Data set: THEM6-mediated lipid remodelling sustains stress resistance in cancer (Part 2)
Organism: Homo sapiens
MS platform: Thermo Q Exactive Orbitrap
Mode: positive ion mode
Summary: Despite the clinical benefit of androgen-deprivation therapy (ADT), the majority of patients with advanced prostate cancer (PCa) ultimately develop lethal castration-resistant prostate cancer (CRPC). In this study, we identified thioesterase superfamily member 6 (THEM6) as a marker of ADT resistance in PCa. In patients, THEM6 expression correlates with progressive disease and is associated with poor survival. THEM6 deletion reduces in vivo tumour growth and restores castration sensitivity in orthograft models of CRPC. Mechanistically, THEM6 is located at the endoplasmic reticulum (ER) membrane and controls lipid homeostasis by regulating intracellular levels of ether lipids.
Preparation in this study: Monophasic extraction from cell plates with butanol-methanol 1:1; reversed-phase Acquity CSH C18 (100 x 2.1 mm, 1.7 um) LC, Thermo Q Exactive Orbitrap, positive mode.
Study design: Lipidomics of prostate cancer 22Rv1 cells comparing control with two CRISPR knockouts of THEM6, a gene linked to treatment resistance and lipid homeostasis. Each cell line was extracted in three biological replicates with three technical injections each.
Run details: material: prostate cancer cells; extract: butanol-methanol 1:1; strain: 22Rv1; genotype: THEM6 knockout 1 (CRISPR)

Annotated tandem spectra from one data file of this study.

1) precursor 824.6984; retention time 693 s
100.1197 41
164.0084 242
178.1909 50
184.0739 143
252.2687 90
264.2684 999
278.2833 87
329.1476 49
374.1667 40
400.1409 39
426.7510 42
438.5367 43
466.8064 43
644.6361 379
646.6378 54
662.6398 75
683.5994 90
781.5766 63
Lipid: HexCer 18:1;O2/25:1 (C49H93NO8, [M+H]+).
Fragment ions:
  644.6361: C43H82NO2+ loss of C6H12O6
  278.2833: C19H36N+
  264.2684: C18H34N+
  252.2687: C17H34N+

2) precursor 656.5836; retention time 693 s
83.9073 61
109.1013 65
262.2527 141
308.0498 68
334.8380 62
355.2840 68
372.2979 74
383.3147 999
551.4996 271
Ion C39H78NO6+, likely [M+NH4]+ of C39H74O6; structure open. Class: Glycerolipids.
Fragment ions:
  383.3147: C23H43O4+
  355.2840: C21H39O4+
  262.2527: C18H32N+
  109.1013: C8H13+

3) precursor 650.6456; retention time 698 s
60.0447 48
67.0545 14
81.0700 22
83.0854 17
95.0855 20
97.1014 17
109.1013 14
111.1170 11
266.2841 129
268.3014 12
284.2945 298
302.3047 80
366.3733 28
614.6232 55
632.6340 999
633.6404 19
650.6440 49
Composition C42H84NO3+; not identified further. Class: Sphingolipids.
Fragment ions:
  650.6440: C42H84NO3+ precursor
  632.6340: C42H82NO2+ loss of H2O
  614.6232: C42H80NO+ loss of 2 H2O
  302.3047: C18H40NO2+
  284.2945: C18H38NO+
  266.2841: C18H36N+
  60.0447: C2H6NO+

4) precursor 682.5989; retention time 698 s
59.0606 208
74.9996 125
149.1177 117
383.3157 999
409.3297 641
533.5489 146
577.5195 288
Ion C41H80NO6+, likely [M+NH4]+ of C41H76O6; structure open. Class: Glycerolipids.
Fragment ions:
  577.5195: C37H69O4+ loss of C4H11NO2
  409.3297: C25H45O4+
  383.3157: C23H43O4+
  149.1177: C7H17O3+

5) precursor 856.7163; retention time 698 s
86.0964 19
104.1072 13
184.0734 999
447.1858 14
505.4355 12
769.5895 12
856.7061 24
ether phosphatidylcholine; PC O-42:2; C50H98NO7P; [M+H]+.
Fragment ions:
  856.7061: C50H99NO7P+ precursor
  184.0734: C5H15NO4P+

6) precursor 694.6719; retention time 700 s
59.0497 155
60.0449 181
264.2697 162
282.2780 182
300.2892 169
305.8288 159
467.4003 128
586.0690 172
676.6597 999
Ion C44H88NO4+, likely [M+H]+ of C44H87NO4; structure open. Class: Sphingolipids.
Fragment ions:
  676.6597: C44H86NO3+ loss of H2O
  300.2892: C18H38NO2+
  282.2780: C18H36NO+
  264.2697: C18H34N+
  60.0449: C2H6NO+
  59.0497: C3H7O+

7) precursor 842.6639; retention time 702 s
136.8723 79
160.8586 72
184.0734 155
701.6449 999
Composition C48H93NO8P+; not identified further. Class: Glycerophospholipids.
Fragment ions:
  701.6449: C46H85O4+ loss of C2H8NO4P
  184.0734: C5H15NO4P+

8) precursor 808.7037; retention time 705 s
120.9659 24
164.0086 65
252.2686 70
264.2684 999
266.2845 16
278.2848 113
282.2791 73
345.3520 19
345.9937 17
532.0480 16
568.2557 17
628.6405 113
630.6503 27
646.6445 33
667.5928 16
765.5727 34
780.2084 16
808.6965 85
Ion C49H94NO7+, likely [M+H-H2O]+ of C49H95NO8; structure open.
Fragment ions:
  808.6965: C49H94NO7+ precursor
  628.6405: C43H82NO+ loss of C6H12O6
  282.2791: C18H36NO+
  278.2848: C19H36N+
  264.2684: C18H34N+
  252.2686: C17H34N+

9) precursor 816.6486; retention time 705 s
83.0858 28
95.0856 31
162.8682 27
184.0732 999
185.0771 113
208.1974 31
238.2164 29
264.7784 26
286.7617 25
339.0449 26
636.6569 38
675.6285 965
Precursor ion composition C46H91NO8P+; no structure assigned.
Fragment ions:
  675.6285: C44H83O4+ loss of C2H8NO4P
  184.0732: C5H15NO4P+

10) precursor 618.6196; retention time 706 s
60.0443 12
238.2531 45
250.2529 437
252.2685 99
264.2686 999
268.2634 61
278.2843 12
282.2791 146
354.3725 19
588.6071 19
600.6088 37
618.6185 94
Level 3: Cer 41:1;O2 | C41H81NO3 | [M+H-H2O]+. Sum composition; the individual chains are not resolved.
Fragment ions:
  618.6185: C41H80NO2+ precursor
  282.2791: C18H36NO+
  268.2634: C17H34NO+
  264.2686: C18H34N+
  252.2685: C17H34N+
  250.2529: C17H32N+
  238.2531: C16H32N+

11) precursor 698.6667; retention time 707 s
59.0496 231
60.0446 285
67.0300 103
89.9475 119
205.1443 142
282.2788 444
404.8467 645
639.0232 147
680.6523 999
Ion C43H88NO5+, likely [M+H]+ of C43H87NO5; structure open. Class: Sphingolipids.
Fragment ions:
  680.6523: C43H86NO4+ loss of H2O
  282.2788: C18H36NO+
  205.1443: C10H21O4+
  60.0446: C2H6NO+
  59.0496: C3H7O+

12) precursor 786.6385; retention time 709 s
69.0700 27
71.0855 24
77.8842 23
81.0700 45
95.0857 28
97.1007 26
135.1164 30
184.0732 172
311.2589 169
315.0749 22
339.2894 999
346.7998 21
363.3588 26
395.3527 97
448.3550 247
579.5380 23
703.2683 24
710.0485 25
Ion C45H89NO7P+, likely [M+H]+ of C45H88NO7P; structure open. Class: Glycerophospholipids.
Fragment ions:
  448.3550: C24H51NO4P+
  395.3527: C25H47O3+
  339.2894: C21H39O3+
  311.2589: C19H35O3+
  184.0732: C5H15NO4P+
  81.0700: C6H9+

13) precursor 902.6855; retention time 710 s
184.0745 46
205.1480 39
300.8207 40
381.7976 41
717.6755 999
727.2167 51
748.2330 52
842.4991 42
Level 3: PS 44:1 | C50H96NO10P | [M+H]+.
Fragment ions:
  717.6755: C47H89O4+ loss of C3H8NO6P

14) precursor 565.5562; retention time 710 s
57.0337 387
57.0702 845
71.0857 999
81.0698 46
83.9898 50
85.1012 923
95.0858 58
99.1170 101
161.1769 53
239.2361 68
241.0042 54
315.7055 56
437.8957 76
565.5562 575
Composition C37H73O3+; not identified further. Another ion of the same compound would help confirm this.
Fragment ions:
  565.5562: C37H73O3+ precursor
  239.2361: C16H31O+
  99.1170: C7H15+
  95.0858: C7H11+
  85.1012: C6H13+
  81.0698: C6H9+
  71.0857: C5H11+
  57.0702: C4H9+
  57.0337: C3H5O+

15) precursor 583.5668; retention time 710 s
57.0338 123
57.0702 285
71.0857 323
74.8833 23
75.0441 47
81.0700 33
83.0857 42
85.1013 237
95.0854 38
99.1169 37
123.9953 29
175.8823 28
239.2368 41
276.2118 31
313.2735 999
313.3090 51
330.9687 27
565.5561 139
Composition C37H75O4+; not identified further. Class: Glycerolipids.
Fragment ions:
  565.5561: C37H73O3+ loss of H2O
  313.3090: C20H41O2+
  313.2735: C19H37O3+
  239.2368: C16H31O+
  85.1013: C6H13+
  83.0857: C6H11+
  75.0441: C3H7O2+
  71.0857: C5H11+
  57.0702: C4H9+
  57.0338: C3H5O+

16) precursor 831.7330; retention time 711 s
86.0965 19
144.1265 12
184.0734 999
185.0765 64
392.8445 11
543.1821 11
[M+H]+ of SM 43:0;O2, C48H99N2O6P (rule-based lipid annotation).
Fragment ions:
  184.0734: C5H15NO4P+

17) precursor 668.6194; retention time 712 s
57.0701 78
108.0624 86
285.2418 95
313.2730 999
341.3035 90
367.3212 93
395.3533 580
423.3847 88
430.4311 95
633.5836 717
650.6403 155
[M+NH4]+ of DG 16:0_22:1, C41H78O5 (rule-based lipid annotation).
Fragment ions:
  633.5836: C41H77O4+ loss of H2O + NH3
  423.3847: C27H51O3+
  395.3533: C25H47O3+
  367.3212: C23H43O3+
  313.2730: C19H37O3+
  285.2418: C17H33O3+
  57.0701: C4H9+

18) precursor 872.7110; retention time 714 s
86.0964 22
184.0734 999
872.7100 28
Ion C50H99NO8P+, likely [M+H]+ of C50H98NO8P; structure open. Class: Glycerophospholipids.
Fragment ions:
  872.7100: C50H99NO8P+ precursor
  184.0734: C5H15NO4P+

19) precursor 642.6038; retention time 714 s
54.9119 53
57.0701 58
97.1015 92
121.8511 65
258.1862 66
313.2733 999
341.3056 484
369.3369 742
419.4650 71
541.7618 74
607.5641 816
Lipid: DG 36:0 (C39H76O5, [M+NH4]+).
Fragment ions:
  607.5641: C39H75O4+ loss of H2O + NH3
  369.3369: C23H45O3+
  341.3056: C21H41O3+
  313.2733: C19H37O3+
  97.1015: C7H13+
  57.0701: C4H9+

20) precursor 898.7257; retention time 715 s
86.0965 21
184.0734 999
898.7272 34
Ion C52H101NO8P+, likely [M+H]+ of C52H100NO8P; structure open. Class: Glycerophospholipids.
Fragment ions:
  898.7272: C52H101NO8P+ precursor
  184.0734: C5H15NO4P+

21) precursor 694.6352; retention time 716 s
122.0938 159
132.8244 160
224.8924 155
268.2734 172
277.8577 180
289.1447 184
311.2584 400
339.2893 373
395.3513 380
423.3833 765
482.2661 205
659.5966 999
Fragments are those of a diacylglycerol. Mass fits DG 40:2, C43H80O5, as [M+NH4]+.
Fragment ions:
  659.5966: C43H79O4+ loss of H2O + NH3
  423.3833: C27H51O3+
  395.3513: C25H47O3+
  339.2893: C21H39O3+
  311.2584: C19H35O3+

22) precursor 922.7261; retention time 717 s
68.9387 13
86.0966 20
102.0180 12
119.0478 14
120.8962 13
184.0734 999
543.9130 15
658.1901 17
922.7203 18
Lipid: PC 46:4 (C54H100NO8P, [M+H]+). Sum composition; the individual chains are not resolved.
Fragment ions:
  922.7203: C54H101NO8P+ precursor
  184.0734: C5H15NO4P+

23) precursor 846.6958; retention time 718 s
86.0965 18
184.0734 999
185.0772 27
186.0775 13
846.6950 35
[M+H]+ of PC 40:0, C48H96NO8P.
Fragment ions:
  846.6950: C48H97NO8P+ precursor
  184.0734: C5H15NO4P+

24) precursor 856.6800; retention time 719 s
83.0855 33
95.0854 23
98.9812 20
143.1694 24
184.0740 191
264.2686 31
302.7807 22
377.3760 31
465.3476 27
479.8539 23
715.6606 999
Composition C49H95NO8P+; not identified further. Class: Glycerophospholipids.
Fragment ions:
  715.6606: C47H87O4+ loss of C2H8NO4P
  184.0740: C5H15NO4P+

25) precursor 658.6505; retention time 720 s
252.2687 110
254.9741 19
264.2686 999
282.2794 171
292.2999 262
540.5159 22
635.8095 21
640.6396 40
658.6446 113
ceramide; Cer 18:1;O2/26:1; C44H85NO3; [M+H-H2O]+.
Fragment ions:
  658.6446: C44H84NO2+ precursor
  640.6396: C44H82NO+ loss of H2O
  292.2999: C20H38N+
  282.2794: C18H36NO+
  264.2686: C18H34N+
  252.2687: C17H34N+

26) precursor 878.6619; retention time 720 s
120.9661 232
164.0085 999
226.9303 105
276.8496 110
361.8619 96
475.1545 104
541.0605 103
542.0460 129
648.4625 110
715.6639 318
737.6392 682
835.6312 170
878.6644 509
Ion C49H94NNaO8P+, likely [M+Na]+ of C49H94NO8P; structure open. Class: Glycerophospholipids.
Fragment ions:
  878.6644: C49H94NNaO8P+ precursor
  737.6392: C47H86NaO4+ loss of C2H8NO4P
  648.4625: C34H67NO8P+
  164.0085: C2H8NNaO4P+

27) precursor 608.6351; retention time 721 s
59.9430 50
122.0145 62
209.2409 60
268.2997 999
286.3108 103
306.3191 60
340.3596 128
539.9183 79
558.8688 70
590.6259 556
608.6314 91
Ion C40H82NO2+, likely [M+H]+ of C40H81NO2; structure open. Class: Fatty Acyls.
Fragment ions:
  608.6314: C40H82NO2+ precursor
  590.6259: C40H80NO+ loss of H2O
  286.3108: C18H40NO+
  268.2997: C18H38N+
Candidates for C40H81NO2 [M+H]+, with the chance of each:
  N-[(2S,3R)-3-hydroxyoctadecan-2-yl]docosanamide, CCCCCCCCCCCCCCCCCCCCCC(=O)NC(C)C(O)CCCCCCCCCCCCCCC, p=0.30
  CCCCCCCCCCCCCCCCCCCCCC(=O)NC(CO)CCCCCCCCCCCCCCCC (in silico), p=0.05
  other, p=0.65

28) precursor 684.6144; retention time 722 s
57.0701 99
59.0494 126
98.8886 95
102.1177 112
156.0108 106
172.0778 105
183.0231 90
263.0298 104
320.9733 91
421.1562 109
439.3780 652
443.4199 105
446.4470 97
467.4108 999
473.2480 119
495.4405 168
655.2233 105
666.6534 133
Level 3: TG 38:0 | C41H78O6 | [M+NH4]+. Only the total of carbons and double bonds is known.
Fragment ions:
  495.4405: C31H59O4+ loss of C10H23NO2
  467.4108: C29H55O4+
  439.3780: C27H51O4+
  59.0494: C3H7O+
  57.0701: C4H9+

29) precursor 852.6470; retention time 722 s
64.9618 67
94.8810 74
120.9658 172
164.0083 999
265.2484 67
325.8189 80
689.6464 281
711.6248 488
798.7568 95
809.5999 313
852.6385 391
Ion C47H92NNaO8P+, likely [M+Na]+ of C47H92NO8P; structure open. Class: Glycerophospholipids.
Fragment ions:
  852.6385: C47H92NNaO8P+ precursor
  809.5999: C45H87NaO8P+ loss of C2H5N
  711.6248: C45H84NaO4+ loss of C2H8NO4P
  689.6464: C45H85O4+ loss of C2H7NNaO4P
  164.0083: C2H8NNaO4P+
